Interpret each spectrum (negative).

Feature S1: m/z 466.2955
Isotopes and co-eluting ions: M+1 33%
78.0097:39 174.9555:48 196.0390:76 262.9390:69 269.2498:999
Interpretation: Fragments are those of a lysophosphatidylethanolamine. Mass fits LPE 17:0, C22H46NO7P, as [M-H]-. Elutes at 139 s. Collision energy 25.
Peak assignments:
  269.2498 C17H33O2-
  196.0390 C5H11NO5P-

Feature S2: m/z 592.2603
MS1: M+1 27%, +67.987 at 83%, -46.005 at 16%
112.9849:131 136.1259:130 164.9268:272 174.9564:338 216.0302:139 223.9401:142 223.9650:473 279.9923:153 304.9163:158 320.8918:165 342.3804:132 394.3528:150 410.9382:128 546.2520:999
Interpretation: No annotation. Elutes at 143 s. Collision energy 25.

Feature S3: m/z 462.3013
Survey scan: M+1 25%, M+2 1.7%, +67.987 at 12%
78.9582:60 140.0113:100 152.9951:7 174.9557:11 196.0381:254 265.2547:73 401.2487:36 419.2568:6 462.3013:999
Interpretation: The ion is C23H45NO6P-. Likely class: Glycerophospholipids. Estimated probability 0.99. Elutes at 144 s. Collision energy 25.
Peak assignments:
  462.3013 precursor
  265.2547 C18H33O-
  196.0381 C5H11NO5P-
  140.0113 C2H7NO4P-

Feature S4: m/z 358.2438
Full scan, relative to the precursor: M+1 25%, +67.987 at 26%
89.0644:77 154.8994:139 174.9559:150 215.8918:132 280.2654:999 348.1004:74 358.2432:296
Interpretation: Ion C19H36NO3S-, likely [M-H]- of C19H37NO3S; structure open. Estimated probability 0.91. Elutes at 146 s. Collision energy 25.
Candidates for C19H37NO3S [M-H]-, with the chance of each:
  N-palmitoyl-cysteine, CCCCCCCCCCCCCCCC(=O)NC(CS)C(=O)O, p=0.46
  something else, p=0.54
Peak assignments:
  358.2432 precursor
  280.2654 C18H34NO- (CH2O2S lost)

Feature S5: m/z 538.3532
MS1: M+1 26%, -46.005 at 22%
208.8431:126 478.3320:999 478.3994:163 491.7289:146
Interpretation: The ion is C26H53NO8P-. Estimated probability 0.96. Elutes at 151 s. Collision energy 25.
Peak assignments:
  478.3320 C24H49NO6P- (C2H4O2 lost)

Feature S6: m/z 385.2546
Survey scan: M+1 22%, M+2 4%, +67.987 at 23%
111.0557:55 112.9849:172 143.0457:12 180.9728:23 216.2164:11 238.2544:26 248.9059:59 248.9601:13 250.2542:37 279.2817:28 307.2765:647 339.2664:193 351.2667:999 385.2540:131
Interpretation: The ion is C20H37N2O3S-. Likely class: Carboxylic acids and derivatives. Estimated probability 0.97. Elutes at 157 s. Collision energy 25.
Peak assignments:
  385.2540 precursor
  351.2667 C20H35N2O3- (H2S lost)
  339.2664 C19H35N2O3- (CH2S lost)
  307.2765 C19H35N2O- (CH2O2S lost)

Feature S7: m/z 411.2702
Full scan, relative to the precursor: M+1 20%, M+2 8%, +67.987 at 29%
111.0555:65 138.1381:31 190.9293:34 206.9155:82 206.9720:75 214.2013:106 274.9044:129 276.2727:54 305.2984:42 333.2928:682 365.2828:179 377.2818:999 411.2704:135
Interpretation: Ion C22H39N2O3S-, likely [M-H]- of C22H40N2O3S; structure open. Estimated probability 0.91. Elutes at 161 s. Collision energy 25.
Peak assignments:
  411.2704 precursor
  377.2818 C22H37N2O3- (H2S lost)
  365.2828 C21H37N2O3- (CH2S lost)
  333.2928 C21H37N2O- (CH2O2S lost)

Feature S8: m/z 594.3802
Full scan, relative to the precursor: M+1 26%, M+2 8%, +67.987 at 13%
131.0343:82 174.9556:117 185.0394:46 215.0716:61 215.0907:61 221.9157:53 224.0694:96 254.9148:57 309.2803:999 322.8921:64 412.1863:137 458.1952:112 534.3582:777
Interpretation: lysophosphatidylcholine; LPC 20:1; C28H56NO7P; [M+HCOO]-. Elutes at 162 s. Collision energy 25.
Peak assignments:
  534.3582 C27H53NO7P- (C2H4O2 lost)
  309.2803 C20H37O2-
  224.0694 C7H15NO5P-
  215.0716 C13H11O3-

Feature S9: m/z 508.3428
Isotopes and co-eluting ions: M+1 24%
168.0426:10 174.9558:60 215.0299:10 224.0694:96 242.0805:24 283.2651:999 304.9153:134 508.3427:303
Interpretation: The ion is C25H51NO7P-. Likely class: Glycerophospholipids. Estimated probability 1.00. Elutes at 163 s. Collision energy 25.
Peak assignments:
  508.3427 precursor
  283.2651 C18H35O2-
  224.0694 C7H15NO5P-

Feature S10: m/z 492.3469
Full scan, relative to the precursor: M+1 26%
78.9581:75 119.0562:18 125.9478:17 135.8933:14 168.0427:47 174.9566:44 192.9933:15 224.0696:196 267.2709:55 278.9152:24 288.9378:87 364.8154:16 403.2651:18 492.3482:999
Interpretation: The ion is C25H51NO6P-. Estimated probability 0.97. Elutes at 181 s. Collision energy 25.
Peak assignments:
  492.3482 precursor
  267.2709 C18H35O-
  224.0696 C7H15NO5P-
  168.0427 C4H11NO4P-

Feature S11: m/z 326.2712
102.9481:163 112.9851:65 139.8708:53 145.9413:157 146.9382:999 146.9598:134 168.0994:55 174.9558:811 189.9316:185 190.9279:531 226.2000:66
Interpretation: No confident match or formula. Elutes at 182 s. Collision energy 25.

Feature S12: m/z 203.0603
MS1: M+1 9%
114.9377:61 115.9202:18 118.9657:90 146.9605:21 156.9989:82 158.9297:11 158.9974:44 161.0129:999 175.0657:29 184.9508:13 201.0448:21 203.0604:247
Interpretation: Unassigned. Elutes at 183 s. Collision energy 25.

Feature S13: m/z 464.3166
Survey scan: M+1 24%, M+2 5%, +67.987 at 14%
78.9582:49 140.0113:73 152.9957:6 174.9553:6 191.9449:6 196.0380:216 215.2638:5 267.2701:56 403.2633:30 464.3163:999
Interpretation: The ion is C23H47NO6P-. Likely class: Glycerophospholipids. Estimated probability 1.00. Elutes at 199 s. Collision energy 25.
Peak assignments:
  464.3163 precursor
  403.2633 C21H40O5P- (C2H7NO lost)
  267.2701 C18H35O-
  196.0380 C5H11NO5P-
  140.0113 C2H7NO4P-

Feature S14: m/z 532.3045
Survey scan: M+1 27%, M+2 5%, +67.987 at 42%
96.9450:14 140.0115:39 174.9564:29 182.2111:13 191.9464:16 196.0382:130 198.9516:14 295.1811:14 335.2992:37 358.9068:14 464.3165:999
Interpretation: No confident match or formula. Elutes at 201 s. Collision energy 25.

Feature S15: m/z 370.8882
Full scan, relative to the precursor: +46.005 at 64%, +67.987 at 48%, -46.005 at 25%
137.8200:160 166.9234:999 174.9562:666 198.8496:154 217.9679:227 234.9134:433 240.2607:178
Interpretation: Unknown. Elutes at 202 s. Collision energy 25.

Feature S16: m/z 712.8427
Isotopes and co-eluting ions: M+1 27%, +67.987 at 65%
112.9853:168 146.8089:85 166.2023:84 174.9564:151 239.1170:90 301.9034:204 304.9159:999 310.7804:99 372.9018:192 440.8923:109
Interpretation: Unassigned. Elutes at 212 s. Collision energy 25.

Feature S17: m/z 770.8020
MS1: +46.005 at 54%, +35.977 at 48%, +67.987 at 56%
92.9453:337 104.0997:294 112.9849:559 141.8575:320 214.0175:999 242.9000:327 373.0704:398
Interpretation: Unassigned. Elutes at 212 s. Collision energy 25.

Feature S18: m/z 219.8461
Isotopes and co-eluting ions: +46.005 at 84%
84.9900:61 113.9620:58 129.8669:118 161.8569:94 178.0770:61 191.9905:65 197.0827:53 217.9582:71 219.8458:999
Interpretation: No confident match or formula. Elutes at 212 s. Collision energy 25.

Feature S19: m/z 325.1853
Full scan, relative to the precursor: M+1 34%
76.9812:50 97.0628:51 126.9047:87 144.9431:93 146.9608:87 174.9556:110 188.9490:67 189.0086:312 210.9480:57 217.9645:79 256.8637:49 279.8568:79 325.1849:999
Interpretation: Not annotated. Elutes at 226 s. Collision energy 25.

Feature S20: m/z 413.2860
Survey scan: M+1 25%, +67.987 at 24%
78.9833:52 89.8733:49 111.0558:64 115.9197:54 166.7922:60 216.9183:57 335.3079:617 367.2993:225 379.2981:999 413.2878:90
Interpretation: Ion C22H41N2O3S-, likely [M-H]- of C22H42N2O3S; structure open. Likely class: Carboxylic acids and derivatives. Estimated probability 0.95. Elutes at 234 s. Collision energy 25.
Peak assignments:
  413.2878 precursor
  379.2981 C22H39N2O3- (H2S lost)
  335.3079 C21H39N2O- (CH2O2S lost)
  111.0558 C5H7N2O-

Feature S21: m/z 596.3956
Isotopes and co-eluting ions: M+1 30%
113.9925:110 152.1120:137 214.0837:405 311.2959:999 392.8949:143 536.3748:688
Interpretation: Level 3: LPC 20:0 | C28H58NO7P | [M+HCOO]-. Elutes at 236 s. Collision energy 25.
Peak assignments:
  536.3748 C27H55NO7P- (C2H4O2 lost)
  311.2959 C20H39O2-

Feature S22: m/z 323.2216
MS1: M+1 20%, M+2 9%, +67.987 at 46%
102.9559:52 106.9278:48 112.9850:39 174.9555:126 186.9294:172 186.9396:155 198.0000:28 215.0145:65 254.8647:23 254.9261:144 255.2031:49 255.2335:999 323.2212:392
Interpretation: The ion is C17H32NaO4-. Another ion of the same compound would help confirm this. Estimated probability 0.92. Elutes at 254 s. Collision energy 25.
Peak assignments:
  323.2212 precursor
  255.2335 C16H31O2- (CHNaO2 lost)

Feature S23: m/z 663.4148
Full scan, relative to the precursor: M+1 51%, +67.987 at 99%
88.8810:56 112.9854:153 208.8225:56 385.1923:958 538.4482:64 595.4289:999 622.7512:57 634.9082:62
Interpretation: No annotation. Elutes at 257 s. Collision energy 25.

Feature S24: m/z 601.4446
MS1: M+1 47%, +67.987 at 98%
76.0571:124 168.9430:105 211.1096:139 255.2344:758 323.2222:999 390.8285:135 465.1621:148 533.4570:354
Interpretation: Unknown. Elutes at 258 s. Collision energy 25.

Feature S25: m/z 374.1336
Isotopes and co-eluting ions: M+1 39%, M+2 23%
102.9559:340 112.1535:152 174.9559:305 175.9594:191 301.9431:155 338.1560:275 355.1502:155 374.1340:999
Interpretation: Unassigned. Elutes at 261 s. Collision energy 25.

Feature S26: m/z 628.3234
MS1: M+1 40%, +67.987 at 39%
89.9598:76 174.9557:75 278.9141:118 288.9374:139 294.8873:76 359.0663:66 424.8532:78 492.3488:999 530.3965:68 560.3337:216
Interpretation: No confident match or formula. Elutes at 300 s. Collision energy 25.

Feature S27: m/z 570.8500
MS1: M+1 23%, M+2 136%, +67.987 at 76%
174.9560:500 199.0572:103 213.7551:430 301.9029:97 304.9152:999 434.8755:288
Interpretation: Not annotated. Elutes at 353 s. Collision energy 25.

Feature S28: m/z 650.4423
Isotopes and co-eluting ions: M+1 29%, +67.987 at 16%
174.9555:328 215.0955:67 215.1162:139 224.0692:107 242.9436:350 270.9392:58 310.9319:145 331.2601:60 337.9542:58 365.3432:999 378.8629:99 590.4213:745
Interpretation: [M+HCOO]- of LPC 24:1, C32H64NO7P (rule-based lipid annotation). Elutes at 361 s. Collision energy 25.
Peak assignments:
  590.4213 C31H61NO7P- (C2H4O2 lost)
  365.3432 C24H45O2-
  224.0692 C7H15NO5P-

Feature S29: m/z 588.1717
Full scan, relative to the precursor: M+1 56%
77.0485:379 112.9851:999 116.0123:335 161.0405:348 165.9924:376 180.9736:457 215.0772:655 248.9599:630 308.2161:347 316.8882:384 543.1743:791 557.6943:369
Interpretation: Not annotated. Elutes at 363 s. Collision energy 25.

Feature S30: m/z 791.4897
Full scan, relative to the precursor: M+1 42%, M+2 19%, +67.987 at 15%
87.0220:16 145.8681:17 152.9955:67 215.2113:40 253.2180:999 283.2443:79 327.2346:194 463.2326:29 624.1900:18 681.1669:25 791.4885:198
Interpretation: PG 16:1_22:6, C44H73O10P, [M-H]-; phosphatidylglycerol (or its isomer BMP) by its class-specific fragments. Elutes at 380 s. Collision energy 25.
Peak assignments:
  791.4885 precursor
  327.2346 C22H31O2-
  283.2443 C21H31-
  253.2180 C16H29O2-
  152.9955 C3H6O5P-

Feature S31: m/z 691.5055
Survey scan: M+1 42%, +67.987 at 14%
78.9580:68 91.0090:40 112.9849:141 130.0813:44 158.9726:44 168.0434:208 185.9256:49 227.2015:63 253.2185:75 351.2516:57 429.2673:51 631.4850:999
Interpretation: Lipid: SM 30:1;O2 (C35H71N2O6P, [M+HCOO]-). Elutes at 380 s. Collision energy 25.
Peak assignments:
  631.4850 C34H68N2O6P- (C2H4O2 lost)
  253.2185 C16H29O2-
  227.2015 C14H27O2-
  168.0434 C4H11NO4P-

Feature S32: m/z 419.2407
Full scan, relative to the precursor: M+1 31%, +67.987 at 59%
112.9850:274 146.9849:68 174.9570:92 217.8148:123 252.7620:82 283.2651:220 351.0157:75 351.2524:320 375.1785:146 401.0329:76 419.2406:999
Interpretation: Unassigned. Elutes at 383 s. Collision energy 25.

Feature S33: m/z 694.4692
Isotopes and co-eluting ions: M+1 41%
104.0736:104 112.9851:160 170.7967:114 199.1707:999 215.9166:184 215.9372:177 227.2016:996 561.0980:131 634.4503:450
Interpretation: PC 12:0_14:0, C34H68NO8P, [M+HCOO]-; phosphatidylcholine by its class-specific fragments. Elutes at 389 s. Collision energy 25.
Peak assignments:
  227.2016 C14H27O2-
  199.1707 C12H23O2-

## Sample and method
Sample origin: Homo sapiens
MS platform: ABI Sciex 6600 TripleTOF
Material: Cultured cells
Genotype: wild type
Strain: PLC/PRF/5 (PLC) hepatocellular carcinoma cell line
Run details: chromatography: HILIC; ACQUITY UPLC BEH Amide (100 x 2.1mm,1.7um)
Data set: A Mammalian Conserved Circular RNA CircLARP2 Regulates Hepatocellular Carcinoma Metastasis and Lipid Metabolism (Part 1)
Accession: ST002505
